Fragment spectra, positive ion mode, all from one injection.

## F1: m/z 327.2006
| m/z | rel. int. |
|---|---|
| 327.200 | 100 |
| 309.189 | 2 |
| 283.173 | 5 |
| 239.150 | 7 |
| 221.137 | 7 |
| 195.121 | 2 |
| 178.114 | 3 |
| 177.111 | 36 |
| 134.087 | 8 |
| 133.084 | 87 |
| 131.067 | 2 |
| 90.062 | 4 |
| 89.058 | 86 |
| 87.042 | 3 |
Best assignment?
Composition C14H31O8+; not identified further. Retention 140 s.
Assigned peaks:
89.058 = C4H9O2+
133.084 = C6H13O3+
177.111 = C8H17O4+
221.137 = C10H21O5+
283.173 = C12H27O7+ loss of C2H4O
327.200 = precursor

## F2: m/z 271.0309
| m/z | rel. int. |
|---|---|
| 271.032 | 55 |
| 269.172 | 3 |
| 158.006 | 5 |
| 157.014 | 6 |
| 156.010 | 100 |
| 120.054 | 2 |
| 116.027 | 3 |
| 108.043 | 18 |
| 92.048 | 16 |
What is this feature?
[M+H]+, C9H10N4O2S2, c1cc(S(=O)(=O)Nc2nnc(C)s2)ccc1N, sulfamethizole [level 2]. Retention 149 s.
Assigned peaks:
92.048 = C6H6N+
108.043 = C6H6NO+
116.027 = C3H6N3S+
156.010 = C6H6NO2S+
271.032 = precursor

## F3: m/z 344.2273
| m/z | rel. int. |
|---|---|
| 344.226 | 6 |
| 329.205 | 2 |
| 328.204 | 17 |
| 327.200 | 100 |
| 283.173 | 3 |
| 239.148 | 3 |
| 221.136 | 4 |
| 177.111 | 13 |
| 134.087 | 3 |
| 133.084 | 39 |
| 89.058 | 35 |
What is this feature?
Best structure, with high confidence: heptaethylene glycol, OCCOCCOCCOCCOCCOCCOCCO (C14H30O8, [M+NH4]+). Class: Organooxygen compounds. Retention 140 s.
Assigned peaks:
89.058 = C4H9O2+
133.084 = C6H13O3+
177.111 = C8H17O4+
327.200 = C14H31O8+ loss of NH3
344.226 = precursor
Possible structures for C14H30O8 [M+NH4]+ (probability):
heptaethylene glycol, OCCOCCOCCOCCOCCOCCOCCO 0.97
not listed 0.03

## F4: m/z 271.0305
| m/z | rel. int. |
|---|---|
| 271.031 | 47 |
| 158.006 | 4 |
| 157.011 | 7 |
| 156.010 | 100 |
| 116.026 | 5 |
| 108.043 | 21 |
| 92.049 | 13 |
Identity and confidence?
[M+H]+, C9H10N4O2S2, Cc1nnc(NS(=O)(=O)c2ccc(N)cc2)s1, sulfamethizole [level 2]. Retention 150 s.
Assigned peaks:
92.049 = C6H6N+
108.043 = C6H6NO+
116.026 = C3H6N3S+
156.010 = C6H6NO2S+
271.031 = precursor

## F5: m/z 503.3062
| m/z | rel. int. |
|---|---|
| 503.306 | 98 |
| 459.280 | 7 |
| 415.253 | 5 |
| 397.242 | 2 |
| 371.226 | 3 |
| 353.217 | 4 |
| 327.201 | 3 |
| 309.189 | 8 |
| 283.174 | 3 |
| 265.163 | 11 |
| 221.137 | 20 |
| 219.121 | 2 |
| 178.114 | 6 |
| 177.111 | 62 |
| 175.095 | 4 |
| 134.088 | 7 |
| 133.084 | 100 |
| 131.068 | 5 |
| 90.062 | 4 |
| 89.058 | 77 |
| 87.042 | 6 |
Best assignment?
Putatively undecaethylene glycol (C22H46O12, [M+H]+): OCCOCCOCCOCCOCCOCCOCCOCCOCCOCCOCCO. Retention 168 s.
Assigned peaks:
87.042 = C4H7O2+
89.058 = C4H9O2+
131.068 = C6H11O3+
133.084 = C6H13O3+
175.095 = C8H15O4+
177.111 = C8H17O4+
221.137 = C10H21O5+
265.163 = C12H25O6+
283.174 = C12H27O7+
327.201 = C14H31O8+
503.306 = precursor

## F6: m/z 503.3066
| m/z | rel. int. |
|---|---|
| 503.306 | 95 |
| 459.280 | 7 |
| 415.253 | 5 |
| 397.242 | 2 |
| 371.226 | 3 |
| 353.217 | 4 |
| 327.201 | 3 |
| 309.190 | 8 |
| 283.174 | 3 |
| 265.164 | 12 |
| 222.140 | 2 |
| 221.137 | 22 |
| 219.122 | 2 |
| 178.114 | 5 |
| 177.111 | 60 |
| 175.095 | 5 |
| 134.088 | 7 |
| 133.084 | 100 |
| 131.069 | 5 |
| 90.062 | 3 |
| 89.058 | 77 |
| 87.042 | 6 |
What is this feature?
Neutral formula C22H46O12 ([M+H]+); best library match undecaethylene glycol, SMILES OCCOCCOCCOCCOCCOCCOCCOCCOCCOCCOCCO. Stereochemistry is not determined. Retention 168 s.
Assigned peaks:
87.042 = C4H7O2+
89.058 = C4H9O2+
131.069 = C6H11O3+
133.084 = C6H13O3+
175.095 = C8H15O4+
177.111 = C8H17O4+
221.137 = C10H21O5+
265.164 = C12H25O6+
283.174 = C12H27O7+
327.201 = C14H31O8+
503.306 = precursor

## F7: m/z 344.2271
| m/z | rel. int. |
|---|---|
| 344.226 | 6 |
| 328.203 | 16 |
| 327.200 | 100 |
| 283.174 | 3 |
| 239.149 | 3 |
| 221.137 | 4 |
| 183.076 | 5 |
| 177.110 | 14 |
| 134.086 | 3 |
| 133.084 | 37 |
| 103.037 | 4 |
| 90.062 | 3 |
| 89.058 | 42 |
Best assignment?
Best structure, with high confidence: heptaethylene glycol, OCCOCCOCCOCCOCCOCCOCCO (C14H30O8, [M+NH4]+). Retention 141 s.
Assigned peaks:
89.058 = C4H9O2+
133.084 = C6H13O3+
177.110 = C8H17O4+
327.200 = C14H31O8+ loss of NH3
344.226 = precursor
Possible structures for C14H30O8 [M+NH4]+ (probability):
heptaethylene glycol, OCCOCCOCCOCCOCCOCCOCCO 0.97
not listed 0.03

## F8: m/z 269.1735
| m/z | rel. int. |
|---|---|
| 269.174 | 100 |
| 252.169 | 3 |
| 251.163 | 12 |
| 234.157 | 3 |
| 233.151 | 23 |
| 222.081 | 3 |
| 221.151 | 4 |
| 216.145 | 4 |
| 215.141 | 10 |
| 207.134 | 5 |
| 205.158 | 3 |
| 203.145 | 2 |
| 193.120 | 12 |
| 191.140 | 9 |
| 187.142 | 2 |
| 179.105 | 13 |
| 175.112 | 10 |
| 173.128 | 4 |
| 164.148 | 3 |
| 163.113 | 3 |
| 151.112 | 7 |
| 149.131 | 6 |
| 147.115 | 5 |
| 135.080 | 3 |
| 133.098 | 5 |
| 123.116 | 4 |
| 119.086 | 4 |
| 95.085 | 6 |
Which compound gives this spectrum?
Composition C15H25O4+; not identified further. Retention 146 s.
Assigned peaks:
95.085 = C7H11+
119.086 = C9H11+
123.116 = C9H15+
135.080 = C9H11O+
147.115 = C11H15+
149.131 = C11H17+
151.112 = C10H15O+
179.105 = C11H15O2+ loss of C4H10O2
193.120 = C12H17O2+ loss of C3H8O2
205.158 = C14H21O+ loss of CH2O2 + H2O
215.141 = C15H19O+ loss of 3 H2O
221.151 = C14H21O2+ loss of CH4O2
233.151 = C15H21O2+ loss of 2 H2O
251.163 = C15H23O3+ loss of H2O
269.174 = precursor

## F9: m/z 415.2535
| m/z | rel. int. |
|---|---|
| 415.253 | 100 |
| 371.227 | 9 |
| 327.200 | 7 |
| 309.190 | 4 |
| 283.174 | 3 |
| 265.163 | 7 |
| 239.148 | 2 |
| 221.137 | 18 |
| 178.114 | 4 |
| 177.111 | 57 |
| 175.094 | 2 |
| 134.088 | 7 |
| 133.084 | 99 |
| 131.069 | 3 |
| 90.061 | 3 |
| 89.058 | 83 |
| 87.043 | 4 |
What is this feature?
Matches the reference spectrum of Nonaethylene glycol. Formula C18H38O10, ion [M+H]+, structure OCCOCCOCCOCCOCCOCCOCCOCCOCCO. Retention 156 s.
Assigned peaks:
87.043 = C4H7O2+
89.058 = C4H9O2+
131.069 = C6H11O3+
133.084 = C6H13O3+
175.094 = C8H15O4+
177.111 = C8H17O4+
221.137 = C10H21O5+
239.148 = C10H23O6+
265.163 = C12H25O6+
283.174 = C12H27O7+
309.190 = C14H29O7+
327.200 = C14H31O8+ loss of C4H8O2
371.227 = C16H35O9+ loss of C2H4O
415.253 = precursor

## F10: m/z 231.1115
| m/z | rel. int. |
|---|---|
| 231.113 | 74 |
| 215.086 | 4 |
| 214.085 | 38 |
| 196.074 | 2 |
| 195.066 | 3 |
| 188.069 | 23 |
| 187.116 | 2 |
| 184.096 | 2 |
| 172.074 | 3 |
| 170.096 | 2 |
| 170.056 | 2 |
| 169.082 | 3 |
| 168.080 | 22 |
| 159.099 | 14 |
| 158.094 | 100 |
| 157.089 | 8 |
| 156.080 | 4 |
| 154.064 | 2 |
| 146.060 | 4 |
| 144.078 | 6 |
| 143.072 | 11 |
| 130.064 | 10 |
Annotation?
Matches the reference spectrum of Tetrahydroharman-3-carboxylic acid. Formula C13H14N2O2, ion [M+H]+, structure CC1NC(C(=O)O)Cc2c1[nH]c1ccccc21. Retention 133 s.
Assigned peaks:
130.064 = C9H8N+ indolylmethyl (quinolinium)
154.064 = C11H8N+ loss of C2H7NO2
158.094 = C11H12N+ loss of C2H3NO2
168.080 = C12H10N+ loss of CH5NO2
170.096 = C12H12N+ loss of CH3NO2
188.069 = C11H10NO2+ loss of C2H5N
196.074 = C13H10NO+ loss of H2O + NH3
214.085 = C13H12NO2+ loss of NH3
231.113 = precursor

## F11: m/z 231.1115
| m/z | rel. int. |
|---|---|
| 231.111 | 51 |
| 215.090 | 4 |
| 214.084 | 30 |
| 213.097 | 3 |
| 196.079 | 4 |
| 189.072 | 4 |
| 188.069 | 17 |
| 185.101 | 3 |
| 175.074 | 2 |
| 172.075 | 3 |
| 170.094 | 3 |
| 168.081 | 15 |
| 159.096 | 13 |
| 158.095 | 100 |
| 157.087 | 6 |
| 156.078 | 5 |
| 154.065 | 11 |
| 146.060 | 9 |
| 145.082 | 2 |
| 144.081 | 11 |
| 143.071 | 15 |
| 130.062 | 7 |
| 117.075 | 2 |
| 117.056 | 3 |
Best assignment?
Tentative: Tetrahydroharman-3-carboxylic acid (C13H14N2O2, [M+H]+), CC1NC(C(=O)O)Cc2c1[nH]c1ccccc21, or a close isomer. Retention 132 s.
Assigned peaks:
144.081 = C10H10N+ loss of C3H5NO2
146.060 = C9H8NO+ loss of C4H7NO
154.065 = C11H8N+ loss of C2H7NO2
156.078 = C11H10N+ loss of C2H5NO2
158.095 = C11H12N+ loss of C2H3NO2
168.081 = C12H10N+ loss of CH5NO2
170.094 = C12H12N+ loss of CH3NO2
172.075 = C11H10NO+ loss of C2H5NO
188.069 = C11H10NO2+ loss of C2H5N
214.084 = C13H12NO2+ loss of NH3
231.111 = precursor

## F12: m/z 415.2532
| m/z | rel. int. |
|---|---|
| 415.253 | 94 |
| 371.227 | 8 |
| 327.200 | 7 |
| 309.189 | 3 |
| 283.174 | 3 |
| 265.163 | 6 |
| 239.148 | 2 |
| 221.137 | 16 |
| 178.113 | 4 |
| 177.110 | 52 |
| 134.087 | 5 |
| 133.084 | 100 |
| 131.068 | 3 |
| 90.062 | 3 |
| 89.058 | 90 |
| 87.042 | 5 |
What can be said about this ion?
C18H38O10, seen as [M+H]+. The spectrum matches Nonaethylene glycol, OCCOCCOCCOCCOCCOCCOCCOCCOCCO (MSI level 2). A positional isomer or stereoisomer could give the same spectrum. Retention 156 s.
Assigned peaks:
87.042 = C4H7O2+
89.058 = C4H9O2+
131.068 = C6H11O3+
133.084 = C6H13O3+
177.110 = C8H17O4+
221.137 = C10H21O5+
239.148 = C10H23O6+
265.163 = C12H25O6+
283.174 = C12H27O7+
309.189 = C14H29O7+
327.200 = C14H31O8+ loss of C4H8O2
371.227 = C16H35O9+ loss of C2H4O
415.253 = precursor

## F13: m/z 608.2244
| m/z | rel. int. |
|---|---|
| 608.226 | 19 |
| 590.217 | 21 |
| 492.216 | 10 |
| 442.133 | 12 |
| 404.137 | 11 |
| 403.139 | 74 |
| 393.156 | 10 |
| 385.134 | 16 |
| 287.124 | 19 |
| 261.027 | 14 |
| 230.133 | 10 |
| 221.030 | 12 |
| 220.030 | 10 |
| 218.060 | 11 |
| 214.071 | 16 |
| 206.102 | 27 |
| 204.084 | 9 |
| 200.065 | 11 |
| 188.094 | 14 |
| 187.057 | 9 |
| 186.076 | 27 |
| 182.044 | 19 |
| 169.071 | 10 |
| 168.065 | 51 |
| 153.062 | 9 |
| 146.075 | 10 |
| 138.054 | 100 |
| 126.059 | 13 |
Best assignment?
Best formula C26H31F2N7O8 as [M+H]+; not identified further. Retention 32 s.
Assigned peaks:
590.217 = C26H30F2N7O7+ loss of H2O
608.226 = precursor

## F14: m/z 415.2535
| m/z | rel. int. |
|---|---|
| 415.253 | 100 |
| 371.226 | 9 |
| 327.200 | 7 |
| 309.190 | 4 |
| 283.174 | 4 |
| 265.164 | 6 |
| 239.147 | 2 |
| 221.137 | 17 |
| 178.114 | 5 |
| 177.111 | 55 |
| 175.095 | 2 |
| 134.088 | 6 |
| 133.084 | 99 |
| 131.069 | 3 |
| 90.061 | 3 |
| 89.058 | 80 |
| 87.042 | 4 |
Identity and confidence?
Level 2: Nonaethylene glycol | C18H38O10 | [M+H]+ | OCCOCCOCCOCCOCCOCCOCCOCCOCCO. Retention 157 s.
Assigned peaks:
87.042 = C4H7O2+
89.058 = C4H9O2+
131.069 = C6H11O3+
133.084 = C6H13O3+
175.095 = C8H15O4+
177.111 = C8H17O4+
221.137 = C10H21O5+
239.147 = C10H23O6+
265.164 = C12H25O6+
283.174 = C12H27O7+
309.190 = C14H29O7+
327.200 = C14H31O8+ loss of C4H8O2
371.226 = C16H35O9+ loss of C2H4O
415.253 = precursor

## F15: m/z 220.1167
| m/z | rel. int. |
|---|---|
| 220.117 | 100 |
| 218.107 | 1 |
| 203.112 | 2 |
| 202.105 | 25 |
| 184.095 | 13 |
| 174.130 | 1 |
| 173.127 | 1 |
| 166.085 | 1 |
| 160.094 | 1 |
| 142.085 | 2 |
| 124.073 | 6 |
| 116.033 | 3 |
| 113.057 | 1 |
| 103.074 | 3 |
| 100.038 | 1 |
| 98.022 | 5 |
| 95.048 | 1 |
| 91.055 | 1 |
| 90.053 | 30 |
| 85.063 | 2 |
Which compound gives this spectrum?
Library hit: pantothenic acid; C9H17NO5; [M+H]+; CC(C)(CO)C(O)C(=O)NCCC(=O)O. Retention 48 s.
Assigned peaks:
85.063 = C5H9O+
90.053 = C3H8NO2+
95.048 = C6H7O+
98.022 = C4H4NO2+
100.038 = C4H6NO2+
103.074 = C5H11O2+
116.033 = C4H6NO3+
142.085 = C7H12NO2+ loss of C2H6O3
184.095 = C9H14NO3+ loss of 2 H2O
202.105 = C9H16NO4+ loss of H2O
220.117 = precursor

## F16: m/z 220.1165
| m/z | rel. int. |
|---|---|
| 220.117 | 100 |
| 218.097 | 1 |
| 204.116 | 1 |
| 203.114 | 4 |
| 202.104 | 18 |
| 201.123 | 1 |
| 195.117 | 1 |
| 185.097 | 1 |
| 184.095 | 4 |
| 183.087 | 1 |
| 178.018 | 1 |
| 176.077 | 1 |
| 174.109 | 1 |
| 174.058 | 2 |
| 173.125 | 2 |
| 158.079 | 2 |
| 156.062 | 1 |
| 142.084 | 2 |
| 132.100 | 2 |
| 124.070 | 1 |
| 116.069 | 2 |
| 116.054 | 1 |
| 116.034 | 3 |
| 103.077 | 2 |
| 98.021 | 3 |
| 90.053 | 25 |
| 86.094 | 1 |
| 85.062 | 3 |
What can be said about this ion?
Level 3: C9H17NO5 | [M+H]+ | pantothenic acid or isomer | O=C(NCCC(=O)O)C(O)C(C)(C)CO. Retention 46 s.
Assigned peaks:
90.053 = C3H8NO2+
116.034 = C4H6NO3+
142.084 = C7H12NO2+ loss of C2H6O3
184.095 = C9H14NO3+ loss of 2 H2O
202.104 = C9H16NO4+ loss of H2O
220.117 = precursor

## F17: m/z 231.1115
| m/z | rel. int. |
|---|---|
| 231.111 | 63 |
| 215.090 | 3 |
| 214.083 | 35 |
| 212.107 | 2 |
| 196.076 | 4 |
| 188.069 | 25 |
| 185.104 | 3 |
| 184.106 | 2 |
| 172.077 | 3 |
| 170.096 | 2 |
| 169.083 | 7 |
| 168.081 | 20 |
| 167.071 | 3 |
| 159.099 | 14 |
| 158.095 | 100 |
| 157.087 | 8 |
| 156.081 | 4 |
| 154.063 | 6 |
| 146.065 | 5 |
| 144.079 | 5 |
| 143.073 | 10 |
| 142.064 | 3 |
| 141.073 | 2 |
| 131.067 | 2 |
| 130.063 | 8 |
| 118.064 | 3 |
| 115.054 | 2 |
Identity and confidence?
[M+H]+ of C13H14N2O2. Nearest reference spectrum Tetrahydroharman-3-carboxylic acid, CC1NC(C(=O)O)Cc2c1[nH]c1ccccc21; the fit is partial, so an isomer is as likely. Retention 134 s.
Assigned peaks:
115.054 = C9H7+
118.064 = C8H8N+
142.064 = C10H8N+ loss of C3H7NO2
154.063 = C11H8N+ loss of C2H7NO2
158.095 = C11H12N+ loss of C2H3NO2
168.081 = C12H10N+ loss of CH5NO2
170.096 = C12H12N+ loss of CH3NO2
188.069 = C11H10NO2+ loss of C2H5N
196.076 = C13H10NO+ loss of H2O + NH3
214.083 = C13H12NO2+ loss of NH3
231.111 = precursor

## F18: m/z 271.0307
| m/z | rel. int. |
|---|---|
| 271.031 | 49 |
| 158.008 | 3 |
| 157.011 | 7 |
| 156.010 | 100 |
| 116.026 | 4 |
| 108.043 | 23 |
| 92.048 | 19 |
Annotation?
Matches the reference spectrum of sulfamethizole. Formula C9H10N4O2S2, ion [M+H]+, structure Cc1nnc(NS(=O)(=O)c2ccc(N)cc2)s1. Regioisomers cannot be ruled out by MS2. Retention 151 s.
Assigned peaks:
92.048 = C6H6N+
108.043 = C6H6NO+
116.026 = C3H6N3S+
156.010 = C6H6NO2S+
158.008 = C6H8NS2+
271.031 = precursor

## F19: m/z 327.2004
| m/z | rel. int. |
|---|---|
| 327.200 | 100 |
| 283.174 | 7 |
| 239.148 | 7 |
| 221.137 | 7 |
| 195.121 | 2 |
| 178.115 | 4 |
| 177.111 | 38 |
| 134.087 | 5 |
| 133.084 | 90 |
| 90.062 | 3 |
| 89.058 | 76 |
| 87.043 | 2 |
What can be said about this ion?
Composition C14H31O8+; not identified further. Retention 141 s.
Assigned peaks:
89.058 = C4H9O2+
133.084 = C6H13O3+
177.111 = C8H17O4+
221.137 = C10H21O5+
239.148 = C10H23O6+ loss of C4H8O2
283.174 = C12H27O7+ loss of C2H4O
327.200 = precursor

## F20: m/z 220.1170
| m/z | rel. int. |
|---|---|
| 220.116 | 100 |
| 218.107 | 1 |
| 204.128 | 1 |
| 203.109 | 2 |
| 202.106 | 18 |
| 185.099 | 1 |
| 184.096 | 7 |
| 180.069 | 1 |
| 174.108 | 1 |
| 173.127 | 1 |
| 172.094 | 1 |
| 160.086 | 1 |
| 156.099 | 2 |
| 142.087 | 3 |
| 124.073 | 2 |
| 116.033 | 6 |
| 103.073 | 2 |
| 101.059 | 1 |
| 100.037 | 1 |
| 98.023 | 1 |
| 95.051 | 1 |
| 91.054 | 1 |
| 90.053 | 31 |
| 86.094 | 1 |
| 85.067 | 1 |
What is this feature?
pantothenic acid, C9H17NO5, [M+H]+, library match (level 2). SMILES CC(C)(CO)C(O)C(=O)NCCC(=O)O. Retention 47 s.
Assigned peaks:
90.053 = C3H8NO2+
98.023 = C4H4NO2+
100.037 = C4H6NO2+
116.033 = C4H6NO3+
184.096 = C9H14NO3+ loss of 2 H2O
202.106 = C9H16NO4+ loss of H2O
220.116 = precursor

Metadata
Source: Homo sapiens
Instrument: maXis impact HD
Material: stool (fecal swab)
Extract: 90% ethanol-water
Method: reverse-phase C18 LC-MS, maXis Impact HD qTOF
Project: American Gut Phase 1 - Metabolomics
Repository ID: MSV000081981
